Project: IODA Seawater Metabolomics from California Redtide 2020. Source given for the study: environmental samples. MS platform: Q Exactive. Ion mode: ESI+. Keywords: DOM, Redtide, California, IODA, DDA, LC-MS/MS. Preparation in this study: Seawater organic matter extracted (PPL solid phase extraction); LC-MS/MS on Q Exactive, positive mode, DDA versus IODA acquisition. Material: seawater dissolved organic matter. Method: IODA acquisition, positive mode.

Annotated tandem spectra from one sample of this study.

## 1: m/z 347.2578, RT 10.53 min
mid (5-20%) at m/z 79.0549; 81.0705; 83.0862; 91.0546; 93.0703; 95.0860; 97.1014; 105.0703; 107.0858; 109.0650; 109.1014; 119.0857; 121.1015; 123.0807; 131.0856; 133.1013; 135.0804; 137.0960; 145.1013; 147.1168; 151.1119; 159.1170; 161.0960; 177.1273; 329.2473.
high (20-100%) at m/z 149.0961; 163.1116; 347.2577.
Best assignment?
The ion is C22H35O3+.
Peak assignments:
79.0549: C6H7+
81.0705: C6H9+
83.0862: C6H11+
91.0546: C7H7+
93.0703: C7H9+
95.0860: C7H11+
97.1014: C7H13+
105.0703: C8H9+
107.0858: C8H11+
109.0650: C7H9O+
109.1014: C8H13+
119.0857: C9H11+
123.0807: C8H11O+
135.0804: C9H11O+
137.0960: C9H13O+
147.1168: C11H15+
149.0961: C10H13O+
151.1119: C10H15O+
159.1170: C12H15+
161.0960: C11H13O+
163.1116: C11H15O+
177.1273: C12H17O+
329.2473: C22H33O2+ loss of H2O
347.2577: C22H35O3+ (precursor)

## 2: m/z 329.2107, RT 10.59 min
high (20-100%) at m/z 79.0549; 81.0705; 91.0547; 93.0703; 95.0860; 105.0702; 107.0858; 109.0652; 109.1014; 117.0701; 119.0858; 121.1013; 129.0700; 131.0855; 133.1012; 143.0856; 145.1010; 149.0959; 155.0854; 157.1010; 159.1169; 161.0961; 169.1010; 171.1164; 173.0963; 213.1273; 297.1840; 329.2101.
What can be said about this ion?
The ion is C21H29O3+.
Peak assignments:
79.0549: C6H7+
81.0705: C6H9+
91.0547: C7H7+
93.0703: C7H9+
95.0860: C7H11+
105.0702: C8H9+
107.0858: C8H11+
109.0652: C7H9O+
109.1014: C8H13+
117.0701: C9H9+
119.0858: C9H11+
129.0700: C10H9+
143.0856: C11H11+
149.0959: C10H13O+
155.0854: C12H11+
157.1010: C12H13+
159.1169: C12H15+
161.0961: C11H13O+
169.1010: C13H13+
171.1164: C13H15+
173.0963: C12H13O+
213.1273: C15H17O+
329.2101: C21H29O3+ (precursor)

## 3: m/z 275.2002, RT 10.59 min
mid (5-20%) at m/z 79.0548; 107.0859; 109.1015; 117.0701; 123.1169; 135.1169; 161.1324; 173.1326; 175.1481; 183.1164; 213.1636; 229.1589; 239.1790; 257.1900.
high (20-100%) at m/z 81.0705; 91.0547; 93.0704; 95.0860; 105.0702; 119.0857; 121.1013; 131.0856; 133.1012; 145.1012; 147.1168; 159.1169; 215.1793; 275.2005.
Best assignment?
The ion is C18H27O2+. Class: Fatty Acyls.
Peak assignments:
79.0548: C6H7+
81.0705: C6H9+
91.0547: C7H7+
93.0704: C7H9+
95.0860: C7H11+
105.0702: C8H9+
107.0859: C8H11+
109.1015: C8H13+
117.0701: C9H9+
119.0857: C9H11+
123.1169: C9H15+
135.1169: C10H15+
147.1168: C11H15+
159.1169: C12H15+
161.1324: C12H17+
173.1326: C13H17+
175.1481: C13H19+
213.1636: C16H21+ loss of C2H6O2
215.1793: C16H23+ loss of C2H4O2
229.1589: C16H21O+ loss of C2H6O
239.1790: C18H23+ loss of 2 H2O
257.1900: C18H25O+ loss of H2O
275.2005: C18H27O2+ (precursor)

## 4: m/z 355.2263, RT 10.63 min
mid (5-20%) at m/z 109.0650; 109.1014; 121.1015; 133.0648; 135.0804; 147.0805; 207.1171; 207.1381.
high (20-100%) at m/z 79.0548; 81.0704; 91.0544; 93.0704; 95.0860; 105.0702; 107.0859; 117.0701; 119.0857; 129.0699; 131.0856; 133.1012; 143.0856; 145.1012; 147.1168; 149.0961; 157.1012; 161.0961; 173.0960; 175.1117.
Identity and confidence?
The ion is C23H31O3+.
Peak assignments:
79.0548: C6H7+
81.0704: C6H9+
91.0544: C7H7+
93.0704: C7H9+
95.0860: C7H11+
105.0702: C8H9+
107.0859: C8H11+
109.0650: C7H9O+
109.1014: C8H13+
117.0701: C9H9+
119.0857: C9H11+
129.0699: C10H9+
133.0648: C9H9O+
135.0804: C9H11O+
143.0856: C11H11+
147.0805: C10H11O+
147.1168: C11H15+
149.0961: C10H13O+
157.1012: C12H13+
161.0961: C11H13O+
173.0960: C12H13O+
175.1117: C12H15O+
207.1171: C16H15+
207.1381: C13H19O2+

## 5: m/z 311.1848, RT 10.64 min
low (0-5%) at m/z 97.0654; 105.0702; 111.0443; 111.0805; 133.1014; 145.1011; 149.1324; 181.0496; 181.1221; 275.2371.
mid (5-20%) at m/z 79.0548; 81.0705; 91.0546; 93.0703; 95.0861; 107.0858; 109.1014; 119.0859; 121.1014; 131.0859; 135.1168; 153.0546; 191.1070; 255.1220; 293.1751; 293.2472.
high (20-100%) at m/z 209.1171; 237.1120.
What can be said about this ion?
The ion is C17H27O5+.
Peak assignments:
79.0548: C6H7+
81.0705: C6H9+
91.0546: C7H7+
93.0703: C7H9+
95.0861: C7H11+
97.0654: C6H9O+
105.0702: C8H9+
107.0858: C8H11+
109.1014: C8H13+
111.0443: C6H7O2+
119.0859: C9H11+
135.1168: C10H15+
153.0546: C8H9O3+
181.1221: C11H17O2+
191.1070: C12H15O2+
209.1171: C12H17O3+
237.1120: C13H17O4+ loss of C4H10O
255.1220: C13H19O5+ loss of C4H8
293.1751: C17H25O4+ loss of H2O

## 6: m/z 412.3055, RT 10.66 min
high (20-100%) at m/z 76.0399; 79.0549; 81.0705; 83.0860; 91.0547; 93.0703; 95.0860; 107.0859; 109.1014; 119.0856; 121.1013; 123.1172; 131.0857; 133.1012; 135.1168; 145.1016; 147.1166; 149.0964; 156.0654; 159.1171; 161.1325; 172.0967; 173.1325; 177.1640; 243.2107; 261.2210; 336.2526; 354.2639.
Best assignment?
Tentative composition C23H42NO5+.
Peak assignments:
76.0399: C2H6NO2+
79.0549: C6H7+
81.0705: C6H9+
83.0860: C6H11+
91.0547: C7H7+
93.0703: C7H9+
95.0860: C7H11+
107.0859: C8H11+
109.1014: C8H13+
119.0856: C9H11+
123.1172: C9H15+
135.1168: C10H15+
147.1166: C11H15+
149.0964: C10H13O+
156.0654: C7H10NO3+
159.1171: C12H15+
161.1325: C12H17+
172.0967: C8H14NO3+
173.1325: C13H17+
177.1640: C13H21+
261.2210: C18H29O+
336.2526: C20H34NO3+ loss of C3H8O2
354.2639: C20H36NO4+ loss of C3H6O

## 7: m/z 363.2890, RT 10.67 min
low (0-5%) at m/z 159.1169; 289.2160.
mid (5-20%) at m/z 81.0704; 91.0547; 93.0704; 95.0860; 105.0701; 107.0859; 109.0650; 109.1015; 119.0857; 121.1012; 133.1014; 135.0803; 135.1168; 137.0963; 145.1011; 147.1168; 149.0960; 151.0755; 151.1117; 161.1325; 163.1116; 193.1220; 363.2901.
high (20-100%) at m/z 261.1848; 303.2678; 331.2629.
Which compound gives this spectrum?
The ion is C23H39O3+.
Peak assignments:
81.0704: C6H9+
91.0547: C7H7+
93.0704: C7H9+
95.0860: C7H11+
105.0701: C8H9+
107.0859: C8H11+
109.0650: C7H9O+
109.1015: C8H13+
119.0857: C9H11+
135.0803: C9H11O+
135.1168: C10H15+
137.0963: C9H13O+
147.1168: C11H15+
149.0960: C10H13O+
151.0755: C9H11O2+
151.1117: C10H15O+
159.1169: C12H15+
161.1325: C12H17+
163.1116: C11H15O+
193.1220: C12H17O2+
261.1848: C17H25O2+
289.2160: C19H29O2+ loss of C4H10O
303.2678: C21H35O+ loss of C2H4O2
331.2629: C22H35O2+ loss of CH4O
363.2901: C23H39O3+ (precursor)

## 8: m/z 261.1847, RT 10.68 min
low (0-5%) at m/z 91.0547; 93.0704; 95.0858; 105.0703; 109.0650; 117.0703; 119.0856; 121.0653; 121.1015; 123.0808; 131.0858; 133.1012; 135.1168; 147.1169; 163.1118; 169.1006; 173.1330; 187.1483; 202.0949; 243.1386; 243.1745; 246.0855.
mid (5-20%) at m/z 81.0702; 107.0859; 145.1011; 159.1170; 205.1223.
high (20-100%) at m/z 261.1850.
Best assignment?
The ion is C17H25O2+. May be an in-source fragment of 7.
Peak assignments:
81.0702: C6H9+
91.0547: C7H7+
93.0704: C7H9+
95.0858: C7H11+
105.0703: C8H9+
107.0859: C8H11+
109.0650: C7H9O+
117.0703: C9H9+
119.0856: C9H11+
121.0653: C8H9O+
123.0808: C8H11O+
135.1168: C10H15+
147.1169: C11H15+
159.1170: C12H15+
163.1118: C11H15O+ loss of C6H10O
173.1330: C13H17+ loss of C4H8O2
187.1483: C14H19+ loss of C3H6O2
205.1223: C13H17O2+ loss of C4H8
243.1745: C17H23O+ loss of H2O
261.1850: C17H25O2+ (precursor)

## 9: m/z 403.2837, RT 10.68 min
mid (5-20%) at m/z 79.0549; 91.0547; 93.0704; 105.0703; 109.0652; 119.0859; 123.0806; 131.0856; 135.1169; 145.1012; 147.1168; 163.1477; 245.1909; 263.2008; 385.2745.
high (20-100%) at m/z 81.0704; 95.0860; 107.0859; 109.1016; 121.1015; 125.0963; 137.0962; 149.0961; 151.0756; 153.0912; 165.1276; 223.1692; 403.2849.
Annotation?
The ion is C25H39O4+.
Peak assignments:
79.0549: C6H7+
81.0704: C6H9+
91.0547: C7H7+
93.0704: C7H9+
95.0860: C7H11+
105.0703: C8H9+
107.0859: C8H11+
109.0652: C7H9O+
109.1016: C8H13+
119.0859: C9H11+
123.0806: C8H11O+
125.0963: C8H13O+
135.1169: C10H15+
137.0962: C9H13O+
147.1168: C11H15+
149.0961: C10H13O+
151.0756: C9H11O2+
153.0912: C9H13O2+
163.1477: C12H19+
165.1276: C11H17O+
223.1692: C14H23O2+
245.1909: C17H25O+
263.2008: C17H27O2+
385.2745: C25H37O3+ loss of H2O
403.2849: C25H39O4+ (precursor)

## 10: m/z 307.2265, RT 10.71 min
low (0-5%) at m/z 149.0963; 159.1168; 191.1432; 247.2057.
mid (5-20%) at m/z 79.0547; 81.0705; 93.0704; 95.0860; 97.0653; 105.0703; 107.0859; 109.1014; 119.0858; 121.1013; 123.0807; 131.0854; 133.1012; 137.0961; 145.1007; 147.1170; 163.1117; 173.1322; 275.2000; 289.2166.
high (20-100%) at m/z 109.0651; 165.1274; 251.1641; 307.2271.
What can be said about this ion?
The ion is C19H31O3+.
Peak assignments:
79.0547: C6H7+
81.0705: C6H9+
93.0704: C7H9+
95.0860: C7H11+
97.0653: C6H9O+
105.0703: C8H9+
107.0859: C8H11+
109.0651: C7H9O+
109.1014: C8H13+
119.0858: C9H11+
123.0807: C8H11O+
137.0961: C9H13O+
147.1170: C11H15+
149.0963: C10H13O+
159.1168: C12H15+
163.1117: C11H15O+
165.1274: C11H17O+
173.1322: C13H17+
191.1432: C13H19O+
247.2057: C17H27O+ loss of C2H4O2
251.1641: C15H23O3+ loss of C4H8
275.2000: C18H27O2+ loss of CH4O
289.2166: C19H29O2+ loss of H2O
307.2271: C19H31O3+ (precursor)
Structure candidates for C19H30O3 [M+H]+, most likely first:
17% 9-(3-methyl-5-pentylfuran-2-yl)non-8-enoic acid, CCCCCc1cc(C)c(C=CCCCCCCC(=O)O)o1
83% not listed

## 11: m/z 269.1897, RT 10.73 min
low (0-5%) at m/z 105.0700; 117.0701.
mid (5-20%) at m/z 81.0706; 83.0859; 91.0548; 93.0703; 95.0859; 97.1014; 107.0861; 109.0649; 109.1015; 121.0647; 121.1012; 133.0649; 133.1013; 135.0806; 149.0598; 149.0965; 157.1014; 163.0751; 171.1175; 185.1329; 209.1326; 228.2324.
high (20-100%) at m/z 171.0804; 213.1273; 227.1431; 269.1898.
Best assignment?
The ion is C19H25O+.
Peak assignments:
81.0706: C6H9+
83.0859: C6H11+
91.0548: C7H7+
93.0703: C7H9+
95.0859: C7H11+
97.1014: C7H13+
105.0700: C8H9+
107.0861: C8H11+
109.0649: C7H9O+
109.1015: C8H13+
117.0701: C9H9+
121.0647: C8H9O+
133.0649: C9H9O+
135.0806: C9H11O+
149.0965: C10H13O+
157.1014: C12H13+
171.0804: C12H11O+ loss of C7H14
171.1175: C13H15+ loss of C6H10O
185.1329: C14H17+ loss of C5H8O
209.1326: C16H17+ loss of C3H8O
213.1273: C15H17O+ loss of C4H8
227.1431: C16H19O+ loss of C3H6
269.1898: C19H25O+ (precursor)

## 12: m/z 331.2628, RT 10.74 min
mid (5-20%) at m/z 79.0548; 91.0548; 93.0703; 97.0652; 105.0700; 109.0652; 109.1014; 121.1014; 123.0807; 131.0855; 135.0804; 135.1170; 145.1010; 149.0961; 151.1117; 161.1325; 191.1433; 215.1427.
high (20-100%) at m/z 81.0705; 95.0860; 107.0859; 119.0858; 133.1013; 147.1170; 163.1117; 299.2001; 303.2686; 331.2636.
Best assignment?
The ion is C22H35O2+.
Peak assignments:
79.0548: C6H7+
81.0705: C6H9+
91.0548: C7H7+
93.0703: C7H9+
95.0860: C7H11+
97.0652: C6H9O+
105.0700: C8H9+
107.0859: C8H11+
109.0652: C7H9O+
109.1014: C8H13+
119.0858: C9H11+
123.0807: C8H11O+
135.0804: C9H11O+
135.1170: C10H15+
147.1170: C11H15+
149.0961: C10H13O+
151.1117: C10H15O+
161.1325: C12H17+
163.1117: C11H15O+
191.1433: C13H19O+
215.1427: C15H19O+
303.2686: C21H35O+ loss of CO
331.2636: C22H35O2+ (precursor)
